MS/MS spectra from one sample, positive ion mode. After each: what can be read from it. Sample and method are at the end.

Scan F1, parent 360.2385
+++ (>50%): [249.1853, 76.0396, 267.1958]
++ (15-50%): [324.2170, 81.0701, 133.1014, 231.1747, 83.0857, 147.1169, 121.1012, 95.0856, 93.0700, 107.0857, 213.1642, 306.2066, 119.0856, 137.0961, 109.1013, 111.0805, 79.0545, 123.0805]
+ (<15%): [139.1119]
Likely formula C18H33NO6 ([M+H]+, ion C18H34NO6+). Retention 380 s.

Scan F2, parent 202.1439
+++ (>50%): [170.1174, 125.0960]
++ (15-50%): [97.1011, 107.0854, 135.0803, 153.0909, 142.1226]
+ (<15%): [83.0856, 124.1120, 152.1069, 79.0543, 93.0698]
Composition C10H20NO3+; not identified further. Retention 366 s.

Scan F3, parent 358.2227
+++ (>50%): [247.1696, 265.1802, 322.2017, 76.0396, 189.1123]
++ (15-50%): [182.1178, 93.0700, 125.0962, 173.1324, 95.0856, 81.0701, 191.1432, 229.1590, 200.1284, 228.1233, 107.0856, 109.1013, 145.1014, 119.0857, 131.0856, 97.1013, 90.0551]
Likely formula C18H31NO6 ([M+H]+, ion C18H32NO6+). Retention 381 s.

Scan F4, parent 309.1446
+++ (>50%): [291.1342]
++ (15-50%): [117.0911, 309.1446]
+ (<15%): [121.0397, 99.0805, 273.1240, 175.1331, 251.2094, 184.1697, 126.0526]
Likely formula C15H20N2O5 ([M+H]+, ion C15H21N2O5+). Retention 359 s.

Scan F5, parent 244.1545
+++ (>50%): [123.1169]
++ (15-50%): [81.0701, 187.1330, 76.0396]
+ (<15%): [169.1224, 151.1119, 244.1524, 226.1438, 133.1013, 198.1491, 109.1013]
Composition C12H22NO4+; not identified further. Retention 339 s.

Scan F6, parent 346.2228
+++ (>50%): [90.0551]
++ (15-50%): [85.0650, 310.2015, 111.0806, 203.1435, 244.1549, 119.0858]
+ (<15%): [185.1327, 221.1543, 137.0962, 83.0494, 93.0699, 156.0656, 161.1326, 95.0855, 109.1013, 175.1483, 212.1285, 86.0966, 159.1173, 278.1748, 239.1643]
Best ion formula, uncertain: C17H32NO6+. Retention 335 s.

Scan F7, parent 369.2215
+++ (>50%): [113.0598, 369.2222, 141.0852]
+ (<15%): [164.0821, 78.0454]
Not annotated. Retention 356 s.

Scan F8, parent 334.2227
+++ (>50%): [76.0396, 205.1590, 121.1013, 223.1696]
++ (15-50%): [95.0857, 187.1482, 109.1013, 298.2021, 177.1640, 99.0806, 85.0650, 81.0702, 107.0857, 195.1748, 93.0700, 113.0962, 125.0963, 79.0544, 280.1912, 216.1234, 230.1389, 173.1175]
Composition C16H32NO6+; not identified further. Likely class: Carboxylic acids and derivatives. Retention 334 s.

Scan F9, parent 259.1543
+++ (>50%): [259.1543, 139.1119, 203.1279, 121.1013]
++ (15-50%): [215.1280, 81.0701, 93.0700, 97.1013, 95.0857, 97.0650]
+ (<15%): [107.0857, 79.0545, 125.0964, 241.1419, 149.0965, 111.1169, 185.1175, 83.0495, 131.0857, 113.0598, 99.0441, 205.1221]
Best ion formula, uncertain: C13H23O5+. Retention 376 s.
Ranked candidates for C13H22O5 [M+H]+: 10-(oxiran-2-ylmethoxy)-10-oxodecanoic acid, O=C(O)CCCCCCCCC(=O)OCC1CO1 25%; other 75%

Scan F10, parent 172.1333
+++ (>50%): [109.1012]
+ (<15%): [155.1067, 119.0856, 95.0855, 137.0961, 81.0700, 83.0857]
Likely formula C9H14O2 ([M+NH4]+, ion C9H18NO2+). Retention 379 s.

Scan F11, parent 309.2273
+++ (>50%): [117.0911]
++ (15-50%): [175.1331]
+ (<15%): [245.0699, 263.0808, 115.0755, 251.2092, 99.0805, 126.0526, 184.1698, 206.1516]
Likely formula C15H32O6 ([M+H]+, ion C15H33O6+). Retention 355 s.
Ranked candidates for C15H32O6 [M+H]+: PPG (5), CC(O)COC(C)COC(C)COC(C)COC(C)CO 19%; OCCCOCCCOCCCOCCCOCCCO 10%; CC(O)COCC(C)OC(C)COCC(C)OC(C)CO 8%; CC(O)COC(C)COCC(C)OCC(C)OCC(C)O 5%; CC(O)COCC(C)OCC(C)OCC(C)OCC(C)O (in silico) 3%; other 55%

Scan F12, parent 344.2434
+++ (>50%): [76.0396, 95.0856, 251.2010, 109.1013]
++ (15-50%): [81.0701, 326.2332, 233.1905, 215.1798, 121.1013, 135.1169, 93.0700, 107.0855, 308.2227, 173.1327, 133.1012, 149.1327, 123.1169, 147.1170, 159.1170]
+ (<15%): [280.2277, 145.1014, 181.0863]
Likely formula C18H33NO5 ([M+H]+, ion C18H34NO5+). Likely class: Carboxylic acids and derivatives. Retention 344 s.
Ranked candidates for C18H33NO5 [M+H]+: O=C(O)CNC(=O)CCCCCCCCC(=O)CCCCCCO (in silico) 9%; 16-(carboxymethylamino)-16-oxohexadecanoic acid, O=C(O)CCCCCCCCCCCCCCC(=O)NCC(=O)O (in silico) 3%; other 88%

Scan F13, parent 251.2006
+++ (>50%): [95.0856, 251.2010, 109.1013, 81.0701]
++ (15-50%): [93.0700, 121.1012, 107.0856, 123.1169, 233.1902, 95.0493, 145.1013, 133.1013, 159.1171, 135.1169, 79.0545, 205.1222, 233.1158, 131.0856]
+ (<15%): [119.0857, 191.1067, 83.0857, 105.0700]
Composition C16H27O2+; not identified further. Retention 350 s.

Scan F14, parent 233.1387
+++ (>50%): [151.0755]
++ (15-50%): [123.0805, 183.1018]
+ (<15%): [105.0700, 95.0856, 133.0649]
Likely formula C11H20O5 ([M+H]+, ion C11H21O5+). Retention 376 s.

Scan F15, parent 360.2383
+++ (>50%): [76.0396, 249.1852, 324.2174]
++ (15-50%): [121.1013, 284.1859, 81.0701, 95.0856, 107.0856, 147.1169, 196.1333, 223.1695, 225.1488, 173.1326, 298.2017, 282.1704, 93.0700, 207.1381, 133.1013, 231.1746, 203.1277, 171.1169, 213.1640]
Best ion formula, uncertain: C18H34NO6+. Another ion of the same compound would help confirm this. Retention 358 s.

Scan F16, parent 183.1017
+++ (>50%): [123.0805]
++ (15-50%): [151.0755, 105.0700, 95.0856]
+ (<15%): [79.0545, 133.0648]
Composition C10H15O3+; not identified further. Possibly formed in the source. Possibly an in-source product of F14. Retention 373 s.

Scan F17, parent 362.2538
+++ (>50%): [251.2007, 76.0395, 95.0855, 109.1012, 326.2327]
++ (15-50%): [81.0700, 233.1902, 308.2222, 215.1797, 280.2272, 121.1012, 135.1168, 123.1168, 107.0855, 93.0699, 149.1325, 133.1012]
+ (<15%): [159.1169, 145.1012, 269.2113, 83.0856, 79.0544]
Composition C18H36NO6+; not identified further. Retention 355 s.

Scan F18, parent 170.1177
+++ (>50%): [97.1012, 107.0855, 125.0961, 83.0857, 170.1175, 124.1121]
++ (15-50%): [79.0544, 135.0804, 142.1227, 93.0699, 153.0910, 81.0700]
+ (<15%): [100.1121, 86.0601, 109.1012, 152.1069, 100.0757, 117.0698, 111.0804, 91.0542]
Composition C9H16NO2+; not identified further. Possibly formed in the source. Retention 366 s.

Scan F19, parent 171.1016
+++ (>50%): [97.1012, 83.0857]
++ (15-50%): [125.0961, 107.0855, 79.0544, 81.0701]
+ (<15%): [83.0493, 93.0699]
Composition C9H15O3+; not identified further. Retention 349 s.

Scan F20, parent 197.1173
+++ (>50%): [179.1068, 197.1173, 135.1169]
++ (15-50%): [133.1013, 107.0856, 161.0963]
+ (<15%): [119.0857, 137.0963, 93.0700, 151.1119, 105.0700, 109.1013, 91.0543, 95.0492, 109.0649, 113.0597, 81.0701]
[M+H]+ of Loliolide (C11H16O3); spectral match. CC1(C)CC(O)CC2(C)OC(=O)C=C12. Retention 334 s.

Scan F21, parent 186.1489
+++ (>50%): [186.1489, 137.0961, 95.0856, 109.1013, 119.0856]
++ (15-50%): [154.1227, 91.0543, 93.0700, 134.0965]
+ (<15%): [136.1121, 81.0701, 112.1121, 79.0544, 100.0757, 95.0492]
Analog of gabapentin (NCC1(CC(=O)O)CCCCC1); mass difference +14.0157, +CH2. Ion C10H20NO2+, neutral C10H19NO2. The scaffold is a hypothesis. Retention 381 s.

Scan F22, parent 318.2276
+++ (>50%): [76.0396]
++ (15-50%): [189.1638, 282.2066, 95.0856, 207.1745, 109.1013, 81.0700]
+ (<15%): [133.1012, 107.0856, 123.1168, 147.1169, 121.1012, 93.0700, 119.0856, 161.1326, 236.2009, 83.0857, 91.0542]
Likely formula C16H31NO5 ([M+H]+, ion C16H32NO5+). Retention 348 s.

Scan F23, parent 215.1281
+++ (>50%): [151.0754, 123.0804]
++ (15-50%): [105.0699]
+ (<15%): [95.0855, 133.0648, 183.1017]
Composition C11H19O4+; not identified further. Retention 375 s.

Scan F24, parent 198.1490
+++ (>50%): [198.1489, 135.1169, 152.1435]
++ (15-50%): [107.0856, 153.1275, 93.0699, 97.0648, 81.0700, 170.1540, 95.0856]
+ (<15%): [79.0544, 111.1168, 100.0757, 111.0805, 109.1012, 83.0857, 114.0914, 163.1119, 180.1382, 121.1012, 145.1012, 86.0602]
Composition C11H20NO2+; not identified further. Retention 377 s.

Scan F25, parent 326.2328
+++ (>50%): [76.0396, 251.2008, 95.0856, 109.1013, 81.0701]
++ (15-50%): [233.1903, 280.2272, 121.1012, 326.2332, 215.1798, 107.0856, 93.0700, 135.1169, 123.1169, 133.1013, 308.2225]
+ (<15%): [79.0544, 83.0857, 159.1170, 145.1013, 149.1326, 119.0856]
Composition C18H32NO4+; not identified further. Retention 350 s.

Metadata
Source given for the study: environmental samples
MS platform: Q Exactive
Preparation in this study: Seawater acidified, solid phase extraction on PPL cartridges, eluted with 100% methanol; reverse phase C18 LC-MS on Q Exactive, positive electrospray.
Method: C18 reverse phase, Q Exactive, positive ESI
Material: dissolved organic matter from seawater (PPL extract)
Extract: solid phase extraction (PPL), methanol
Project: Lab ETNP 2017 and 2018
Tags: DOM, marine metabolomes
